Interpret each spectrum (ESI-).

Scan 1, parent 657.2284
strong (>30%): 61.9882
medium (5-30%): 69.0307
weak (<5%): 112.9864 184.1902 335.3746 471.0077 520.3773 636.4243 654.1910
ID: Not annotated. Elutes at 15.5 min. Collision energy 30.

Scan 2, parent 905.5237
strong (>30%): 241.0122 [C6H10O8P-] 303.2332 [C20H31O2-]
medium (5-30%): 78.9593 [O3P-] 152.9968 [C3H6O5P-] 223.0018 [C6H8O7P-] 259.0214 [C6H12O9P-] 439.2261 601.2780 [C29H46O11P-]
weak (<5%): 81.9651 96.9707 98.0444 259.2432 [C19H31-] 279.2329 297.0383 568.0573 599.9623 619.2902 905.5215 [precursor]
ID: [M-H]- of PI 20:4_20:4, C49H79O13P (rule-based lipid annotation). Elutes at 15.6 min. Collision energy 30.

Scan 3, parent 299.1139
strong (>30%): 57.0343 [C3H5O-] 59.0136 [C2H3O2-] 87.0093 [C3H3O3-] 99.0461 [C5H7O2-]
medium (5-30%): 61.9881 73.0297 [C3H5O2-] 83.0505 [C5H7O-] 85.0300 [C4H5O2-] 97.0669 [C6H9O-] 113.0618 [C6H9O2- (loss of C8H10O5)] 143.0723 [C7H11O3- (loss of C7H8O4)] 184.9506 187.9422 214.9946 231.0880 [C10H15O6- (loss of C4H4O)] 238.9939 281.1763 299.1143 [precursor]
ID: Composition C14H19O7-; not identified further. (p = 0.97). Elutes at 15.5 min. Collision energy 30.

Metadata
Source: Homo sapiens
MS platform: Thermo Q Exactive Orbitrap
Study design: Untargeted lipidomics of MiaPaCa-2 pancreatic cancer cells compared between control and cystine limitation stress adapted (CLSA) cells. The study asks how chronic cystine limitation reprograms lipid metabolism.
Sample metadata: material: pancreatic cancer cells; extract: methanol/MTBE/water lipid extraction (upper MTBE phase); strain: MiaPaCa-2; chromatography: Reversed phase; Cadenza CD-C18 HPLC column (3.0 μm) 2.0 mm i.d. x 150 mm length (Imtakt, CD025)
Project: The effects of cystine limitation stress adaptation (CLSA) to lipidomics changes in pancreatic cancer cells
